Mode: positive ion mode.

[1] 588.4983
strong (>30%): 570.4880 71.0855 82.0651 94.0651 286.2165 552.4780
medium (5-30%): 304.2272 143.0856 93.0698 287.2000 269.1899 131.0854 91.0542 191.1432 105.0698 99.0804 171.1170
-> Peaks explained: 570.4880 C37H64NO3+, 94.0651 C6H8N+, 82.0651 C5H8N+, 71.0855 C5H11+. Ion formula probably C37H66NO4+. Confidence 0.78.

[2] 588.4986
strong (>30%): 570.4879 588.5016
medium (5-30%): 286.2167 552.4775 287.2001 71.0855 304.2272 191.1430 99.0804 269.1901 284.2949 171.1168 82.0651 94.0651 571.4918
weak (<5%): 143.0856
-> Peaks explained: 570.4879 C37H64NO3+, 552.4775 C37H62NO2+, 286.2167 C19H28NO+. Ion formula probably C37H66NO4+. Confidence 0.78.

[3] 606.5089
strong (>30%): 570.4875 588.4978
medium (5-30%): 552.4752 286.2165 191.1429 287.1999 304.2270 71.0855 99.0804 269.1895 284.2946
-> Assigned ions: 588.4978 C37H66NO4+, 570.4875 C37H64NO3+, 286.2165 C19H28NO+. Ion formula C37H68NO5+; adduct and structure open. Confidence 0.94.

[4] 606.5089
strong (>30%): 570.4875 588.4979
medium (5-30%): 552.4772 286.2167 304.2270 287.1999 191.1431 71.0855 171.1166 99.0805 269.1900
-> Main product ions: 588.4979 C37H66NO4+, 570.4875 C37H64NO3+, 552.4772 C37H62NO2+, 286.2167 C19H28NO+. Ion formula C37H68NO5+; adduct and structure open. Confidence 0.94.

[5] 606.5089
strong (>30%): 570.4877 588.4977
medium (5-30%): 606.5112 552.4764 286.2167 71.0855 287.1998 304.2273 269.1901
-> Fragments: 588.4977 C37H66NO4+, 570.4877 C37H64NO3+, 552.4764 C37H62NO2+, 286.2167 C19H28NO+. Ion formula C37H68NO5+; adduct and structure open. Confidence 0.94.

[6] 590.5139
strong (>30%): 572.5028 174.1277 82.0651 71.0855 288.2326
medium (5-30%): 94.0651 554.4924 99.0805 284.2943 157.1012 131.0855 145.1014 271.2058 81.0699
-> Peaks explained: 572.5028 C37H66NO3+, 174.1277 C12H16N+, 82.0651 C5H8N+. Ion formula C37H68NO4+; adduct and structure open. Confidence 0.92.

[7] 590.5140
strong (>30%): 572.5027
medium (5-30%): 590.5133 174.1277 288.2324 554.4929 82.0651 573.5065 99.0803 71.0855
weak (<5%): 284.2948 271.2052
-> Fragment formulas: 572.5027 C37H66NO3+, 554.4929 C37H64NO2+, 288.2324 C19H30NO+, 174.1277 C12H16N+, 99.0803 C6H11O+, 82.0651 C5H8N+. Ion formula C37H68NO4+; adduct and structure open. Confidence 1.00.

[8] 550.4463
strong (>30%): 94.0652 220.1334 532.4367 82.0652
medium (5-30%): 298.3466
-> Peaks explained: 532.4367 C33H58NO4+, 220.1334 C13H18NO2+, 94.0652 C6H8N+, 82.0652 C5H8N+. Ion formula probably C33H60NO5+. Confidence 0.63.

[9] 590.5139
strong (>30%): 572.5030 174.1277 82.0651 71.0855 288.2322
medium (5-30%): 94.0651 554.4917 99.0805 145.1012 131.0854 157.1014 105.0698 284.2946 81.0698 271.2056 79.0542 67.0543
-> Fragments: 572.5030 C37H66NO3+, 174.1277 C12H16N+. Ion formula C37H68NO4+; adduct and structure open. Confidence 0.92.

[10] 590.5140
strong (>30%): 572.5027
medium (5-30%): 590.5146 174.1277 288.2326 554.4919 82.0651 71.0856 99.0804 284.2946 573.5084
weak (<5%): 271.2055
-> Peaks explained: 572.5027 C37H66NO3+, 554.4919 C37H64NO2+, 288.2326 C19H30NO+, 174.1277 C12H16N+, 82.0651 C5H8N+, 71.0856 C5H11+. Ion formula C37H68NO4+; adduct and structure open. Confidence 1.00.

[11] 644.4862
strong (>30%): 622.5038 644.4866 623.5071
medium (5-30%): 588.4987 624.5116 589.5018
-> Not annotated.

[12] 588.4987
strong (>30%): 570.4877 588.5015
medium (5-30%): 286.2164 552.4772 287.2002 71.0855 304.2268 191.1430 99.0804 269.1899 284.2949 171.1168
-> Ion formula probably C37H66NO4+. Confidence 0.78.

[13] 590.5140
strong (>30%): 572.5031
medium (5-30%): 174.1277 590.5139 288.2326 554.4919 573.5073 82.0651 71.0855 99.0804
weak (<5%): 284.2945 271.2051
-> Fragment formulas: 572.5031 C37H66NO3+, 554.4919 C37H64NO2+, 288.2326 C19H30NO+, 174.1277 C12H16N+. Ion formula C37H68NO4+; adduct and structure open. Confidence 1.00.

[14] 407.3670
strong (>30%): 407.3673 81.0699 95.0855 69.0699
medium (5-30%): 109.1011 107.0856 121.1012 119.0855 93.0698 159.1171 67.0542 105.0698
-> Fragments: 95.0855 C7H11+, 81.0699 C6H9+. Ion formula C30H47+; adduct and structure open. Confidence 0.91.

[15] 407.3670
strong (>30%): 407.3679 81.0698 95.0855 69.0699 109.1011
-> Assigned ions: 95.0855 C7H11+, 81.0698 C6H9+. Ion formula C30H47+; adduct and structure open. Confidence 0.99.

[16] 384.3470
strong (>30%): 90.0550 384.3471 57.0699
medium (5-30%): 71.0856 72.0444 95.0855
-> Ion C23H46NO3+, likely [M+H]+ of C23H45NO3; structure open. Likely class: Carboxylic acids and derivatives. Confidence 0.96.

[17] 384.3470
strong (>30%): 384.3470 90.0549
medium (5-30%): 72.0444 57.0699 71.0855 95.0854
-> Fragments: 90.0549 C3H8NO2+, 72.0444 C3H6NO+, 57.0699 C4H9+. Ion C23H46NO3+, likely [M+H]+ of C23H45NO3; structure open. Confidence 0.96.

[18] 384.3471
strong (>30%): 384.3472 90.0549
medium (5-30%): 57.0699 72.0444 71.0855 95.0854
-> Fragment formulas: 95.0854 C7H11+, 90.0549 C3H8NO2+, 72.0444 C3H6NO+, 71.0855 C5H11+, 57.0699 C4H9+. Ion C23H46NO3+, likely [M+H]+ of C23H45NO3; structure open. Likely class: Carboxylic acids and derivatives. Confidence 0.96.

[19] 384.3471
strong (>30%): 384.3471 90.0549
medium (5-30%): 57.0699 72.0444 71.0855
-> Fragment formulas: 90.0549 C3H8NO2+, 72.0444 C3H6NO+, 71.0855 C5H11+, 57.0699 C4H9+. Ion C23H46NO3+, likely [M+H]+ of C23H45NO3; structure open. Confidence 0.96.

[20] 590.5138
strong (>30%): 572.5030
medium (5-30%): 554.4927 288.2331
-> Ion C37H68NO4+, likely [M+H]+ of C37H67NO4; structure open. Confidence 0.92.

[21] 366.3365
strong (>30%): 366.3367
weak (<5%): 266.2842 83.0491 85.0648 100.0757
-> Main product ions: 266.2842 C18H36N+, 100.0757 C5H10NO+, 85.0648 C5H9O+, 83.0491 C5H7O+. Ion formula C23H44NO2+; adduct and structure open. Confidence 0.97.
Possible structures for C23H43NO2 [M+H]+ (probability): CCCCCC=CCC=CCCCCCCCCNCCCCC(=O)O (in silico) (0.06); CCCCCCCCC=CCCCCCCCC1=NC(CC)(CO)CO1 (0.05); CCCCCCCCC=CCCCCCCCCNC(=O)CCC(C)=O (in silico) (0.03); none of these (0.86)

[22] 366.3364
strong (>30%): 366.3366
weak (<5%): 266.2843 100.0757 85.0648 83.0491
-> Peaks explained: 266.2843 C18H36N+, 100.0757 C5H10NO+. Ion formula C23H44NO2+; adduct and structure open. Confidence 0.97.
Possible structures for C23H43NO2 [M+H]+ (probability): CCCCCC=CCC=CCCCCCCCCNCCCCC(=O)O (in silico) (0.06); CCCCCCCCC=CCCCCCCCC1=NC(CC)(CO)CO1 (0.05); CCCCCCCCC=CCCCCCCCCNC(=O)CCC(C)=O (in silico) (0.03); none of these (0.86)
